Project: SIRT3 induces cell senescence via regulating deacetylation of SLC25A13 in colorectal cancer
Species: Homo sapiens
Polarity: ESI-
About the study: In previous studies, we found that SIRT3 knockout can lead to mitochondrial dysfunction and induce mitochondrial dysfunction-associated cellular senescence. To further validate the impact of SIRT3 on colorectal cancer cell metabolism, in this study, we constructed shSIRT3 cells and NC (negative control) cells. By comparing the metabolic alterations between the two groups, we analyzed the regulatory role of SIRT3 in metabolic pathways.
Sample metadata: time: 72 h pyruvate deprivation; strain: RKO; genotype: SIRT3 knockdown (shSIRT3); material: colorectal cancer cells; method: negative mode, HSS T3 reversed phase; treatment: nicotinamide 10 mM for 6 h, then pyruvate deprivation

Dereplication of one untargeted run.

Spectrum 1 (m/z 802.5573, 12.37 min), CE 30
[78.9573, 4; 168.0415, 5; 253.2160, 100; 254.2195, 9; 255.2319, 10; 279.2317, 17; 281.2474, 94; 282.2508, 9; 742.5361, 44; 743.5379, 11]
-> PC 16:1_18:1, C42H80NO8P, [M+HCOO]-; phosphatidylcholine by its class-specific fragments.
Peak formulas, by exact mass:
  168.0415: C4H11NO4P-
  253.2160: C16H29O2-
  255.2319: C16H31O2-
  279.2317: C18H31O2-
  281.2474: C18H33O2-
  742.5361: C41H77NO8P-

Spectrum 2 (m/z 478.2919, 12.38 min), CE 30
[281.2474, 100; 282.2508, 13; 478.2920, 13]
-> [M-H]- of LPE 18:1, C23H46NO7P (rule-based lipid annotation).
Peak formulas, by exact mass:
  281.2474: C18H33O2-
  478.2920: C23H45NO7P- precursor

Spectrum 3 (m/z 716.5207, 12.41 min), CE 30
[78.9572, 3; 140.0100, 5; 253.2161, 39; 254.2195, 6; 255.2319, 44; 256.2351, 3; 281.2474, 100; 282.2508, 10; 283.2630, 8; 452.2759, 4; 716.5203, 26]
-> Level 3: PE 16:0_18:1 | C39H76NO8P | [M-H]-.
Peak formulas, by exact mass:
  140.0100: C2H7NO4P-
  253.2161: C16H29O2-
  255.2319: C16H31O2-
  281.2474: C18H33O2-
  283.2630: C18H35O2-
  716.5203: C39H75NO8P- precursor

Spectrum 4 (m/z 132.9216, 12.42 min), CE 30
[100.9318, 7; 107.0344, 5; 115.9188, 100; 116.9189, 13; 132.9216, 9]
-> No confident match or formula.

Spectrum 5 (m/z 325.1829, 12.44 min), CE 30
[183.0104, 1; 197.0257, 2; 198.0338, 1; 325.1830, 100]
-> Likely formula C18H30O3S ([M-H]-, ion C18H29O3S-). Class: Benzene and substituted derivatives. (p = 0.99).
Chance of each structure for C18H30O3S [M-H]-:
  4-dodecan-3-ylbenzenesulfonic acid, CCCCCCCCCC(CC)c1ccc(S(=O)(=O)O)cc1, p=28%
  other, p=72%
Peak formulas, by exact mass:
  183.0104: C8H7O3S-
  197.0257: C9H9O3S-
  198.0338: C9H10O3S-•
  325.1830: C18H29O3S- precursor

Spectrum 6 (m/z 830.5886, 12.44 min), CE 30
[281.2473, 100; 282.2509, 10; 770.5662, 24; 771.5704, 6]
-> Level 3: PC 18:1_18:1 | C44H84NO8P | [M+HCOO]-.
Peak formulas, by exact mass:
  281.2473: C18H33O2-
  770.5662: C43H81NO8P-

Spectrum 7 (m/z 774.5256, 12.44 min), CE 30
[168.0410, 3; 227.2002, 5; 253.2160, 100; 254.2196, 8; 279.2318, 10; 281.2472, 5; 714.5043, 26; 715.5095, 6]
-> PC 16:1_16:1, C40H76NO8P, [M+HCOO]-; phosphatidylcholine by its class-specific fragments.
Peak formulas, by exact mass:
  227.2002: C14H27O2-
  253.2160: C16H29O2-
  279.2318: C18H31O2-
  281.2472: C18H33O2-
  714.5043: C39H73NO8P-

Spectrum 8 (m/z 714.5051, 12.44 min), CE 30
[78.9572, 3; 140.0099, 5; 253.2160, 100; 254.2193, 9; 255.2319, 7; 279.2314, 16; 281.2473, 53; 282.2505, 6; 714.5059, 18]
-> PE 16:1_18:1, C39H74NO8P, [M-H]-; phosphatidylethanolamine by its class-specific fragments. Double-bond positions are not determined. Possibly an in-source product of 7.
Peak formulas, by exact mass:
  140.0099: C2H7NO4P-
  253.2160: C16H29O2-
  255.2319: C16H31O2-
  279.2314: C18H31O2-
  281.2473: C18H33O2-
  714.5059: C39H73NO8P- precursor

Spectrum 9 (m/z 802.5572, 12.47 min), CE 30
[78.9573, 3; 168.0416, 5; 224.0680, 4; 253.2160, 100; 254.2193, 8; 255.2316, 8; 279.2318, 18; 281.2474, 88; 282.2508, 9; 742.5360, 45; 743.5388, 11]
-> [M+HCOO]- of PC 16:1_18:1, C42H80NO8P (rule-based lipid annotation).
Peak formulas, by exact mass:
  168.0416: C4H11NO4P-
  253.2160: C16H29O2-
  255.2316: C16H31O2-
  279.2318: C18H31O2-
  281.2474: C18H33O2-
  742.5360: C41H77NO8P-

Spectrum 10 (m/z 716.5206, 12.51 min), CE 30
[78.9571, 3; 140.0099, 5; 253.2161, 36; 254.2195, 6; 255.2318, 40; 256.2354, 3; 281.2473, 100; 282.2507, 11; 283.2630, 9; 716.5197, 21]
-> phosphatidylethanolamine; PE 16:0_18:1; C39H76NO8P; [M-H]-.
Peak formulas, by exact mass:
  253.2161: C16H29O2-
  255.2318: C16H31O2-
  281.2473: C18H33O2-
  283.2630: C18H35O2-
  716.5197: C39H75NO8P- precursor

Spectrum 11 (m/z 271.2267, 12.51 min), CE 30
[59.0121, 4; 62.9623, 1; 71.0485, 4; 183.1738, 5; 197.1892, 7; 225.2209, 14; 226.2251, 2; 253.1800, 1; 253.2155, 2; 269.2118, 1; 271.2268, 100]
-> The ion is C16H31O3-. Class: Fatty Acyls. (p = 1.00).
Peak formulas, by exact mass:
  183.1738: C12H23O-
  197.1892: C13H25O-
  225.2209: C15H29O-
  253.2155: C16H29O2-
  271.2268: C16H31O3- precursor

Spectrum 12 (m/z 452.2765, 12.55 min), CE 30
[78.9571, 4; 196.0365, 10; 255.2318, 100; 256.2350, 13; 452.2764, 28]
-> Fragments are those of a lysophosphatidylethanolamine. Mass fits LPE 16:0, C21H44NO7P, as [M-H]-.
Peak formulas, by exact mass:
  196.0365: C5H11NO5P-
  255.2318: C16H31O2-
  452.2764: C21H43NO7P- precursor

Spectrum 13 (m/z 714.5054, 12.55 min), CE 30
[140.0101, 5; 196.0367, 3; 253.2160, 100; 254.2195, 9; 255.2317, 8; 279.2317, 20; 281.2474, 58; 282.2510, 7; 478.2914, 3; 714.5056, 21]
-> PE 16:1_18:1, C39H74NO8P, [M-H]-; phosphatidylethanolamine by its class-specific fragments.
Peak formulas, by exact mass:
  140.0101: C2H7NO4P-
  253.2160: C16H29O2-
  255.2317: C16H31O2-
  279.2317: C18H31O2-
  281.2474: C18H33O2-
  714.5056: C39H73NO8P- precursor

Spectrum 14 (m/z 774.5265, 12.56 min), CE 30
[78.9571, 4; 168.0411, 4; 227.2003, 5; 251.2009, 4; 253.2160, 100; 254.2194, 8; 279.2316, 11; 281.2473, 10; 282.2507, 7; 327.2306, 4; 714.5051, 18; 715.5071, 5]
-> Lipid: PC 16:1_16:1 (C40H76NO8P, [M+HCOO]-).
Peak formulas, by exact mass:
  227.2003: C14H27O2-
  253.2160: C16H29O2-
  279.2316: C18H31O2-
  281.2473: C18H33O2-
  327.2306: C22H31O2-
  714.5051: C39H73NO8P-

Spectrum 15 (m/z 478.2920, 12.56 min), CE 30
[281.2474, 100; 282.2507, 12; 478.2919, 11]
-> lysophosphatidylethanolamine; LPE 18:1; C23H46NO7P; [M-H]-. Double-bond position and branching are not determined.
Peak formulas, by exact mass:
  281.2474: C18H33O2-
  478.2919: C23H45NO7P- precursor

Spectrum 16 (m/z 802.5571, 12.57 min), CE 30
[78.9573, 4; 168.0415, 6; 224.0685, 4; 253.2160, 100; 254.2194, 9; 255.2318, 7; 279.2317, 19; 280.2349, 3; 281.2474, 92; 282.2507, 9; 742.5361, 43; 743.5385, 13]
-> Lipid: PC 16:1_18:1 (C42H80NO8P, [M+HCOO]-).
Peak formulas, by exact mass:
  168.0415: C4H11NO4P-
  253.2160: C16H29O2-
  255.2318: C16H31O2-
  279.2317: C18H31O2-
  281.2474: C18H33O2-
  742.5361: C41H77NO8P-

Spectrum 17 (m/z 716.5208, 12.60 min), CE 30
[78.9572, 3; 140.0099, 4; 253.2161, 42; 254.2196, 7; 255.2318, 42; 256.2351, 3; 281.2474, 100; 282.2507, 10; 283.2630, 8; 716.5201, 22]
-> Lipid: PE 16:0_18:1 (C39H76NO8P, [M-H]-).
Peak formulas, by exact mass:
  253.2161: C16H29O2-
  255.2318: C16H31O2-
  281.2474: C18H33O2-
  283.2630: C18H35O2-
  716.5201: C39H75NO8P- precursor

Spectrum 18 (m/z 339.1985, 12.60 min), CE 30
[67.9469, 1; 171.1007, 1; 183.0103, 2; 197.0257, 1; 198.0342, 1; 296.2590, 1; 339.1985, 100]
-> Likely formula C19H32O3S ([M-H]-, ion C19H31O3S-). (p = 0.98).
Chance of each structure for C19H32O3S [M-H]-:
  4-tridecan-3-ylbenzenesulfonic acid, CCCCCCCCCCC(CC)c1ccc(S(=O)(=O)O)cc1, p=44%
  4-tridecylbenzenesulfonic acid, CCCCCCCCCCCCCc1ccc(S(=O)(=O)O)cc1, p=8%
  other, p=48%
Peak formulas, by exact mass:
  171.1007: C9H15O3-
  183.0103: C8H7O3S-
  197.0257: C9H9O3S-
  198.0342: C9H10O3S-•
  339.1985: C19H31O3S- precursor

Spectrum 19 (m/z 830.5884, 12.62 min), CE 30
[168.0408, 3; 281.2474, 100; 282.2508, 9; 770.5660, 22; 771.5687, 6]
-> Head-group and chain ions give phosphatidylcholine: PC 18:1_18:1, C44H84NO8P, [M+HCOO]-.
Peak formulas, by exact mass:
  281.2474: C18H33O2-
  770.5660: C43H81NO8P-

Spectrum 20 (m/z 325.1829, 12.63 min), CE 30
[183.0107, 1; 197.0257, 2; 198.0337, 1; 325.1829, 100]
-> Likely formula C18H30O3S ([M-H]-, ion C18H29O3S-). Class: Benzene and substituted derivatives. (p = 0.99).
Chance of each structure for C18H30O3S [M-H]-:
  4-dodecan-3-ylbenzenesulfonic acid, CCCCCCCCCC(CC)c1ccc(S(=O)(=O)O)cc1, p=28%
  other, p=72%
Peak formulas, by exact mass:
  183.0107: C8H7O3S-
  197.0257: C9H9O3S-
  198.0337: C9H10O3S-•
  325.1829: C18H29O3S- precursor

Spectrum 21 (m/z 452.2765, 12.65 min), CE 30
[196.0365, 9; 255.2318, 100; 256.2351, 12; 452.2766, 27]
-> Lipid: LPE 16:0 (C21H44NO7P, [M-H]-).
Peak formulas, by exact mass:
  196.0365: C5H11NO5P-
  255.2318: C16H31O2-
  452.2766: C21H43NO7P- precursor

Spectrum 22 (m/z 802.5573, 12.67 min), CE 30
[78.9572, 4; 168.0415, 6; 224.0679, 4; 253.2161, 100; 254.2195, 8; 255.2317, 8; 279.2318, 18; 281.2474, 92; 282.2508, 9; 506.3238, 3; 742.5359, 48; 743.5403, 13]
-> Lipid: PC 16:1_18:1 (C42H80NO8P, [M+HCOO]-). Double-bond positions are not determined.
Peak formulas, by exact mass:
  168.0415: C4H11NO4P-
  253.2161: C16H29O2-
  255.2317: C16H31O2-
  279.2318: C18H31O2-
  281.2474: C18H33O2-
  742.5359: C41H77NO8P-
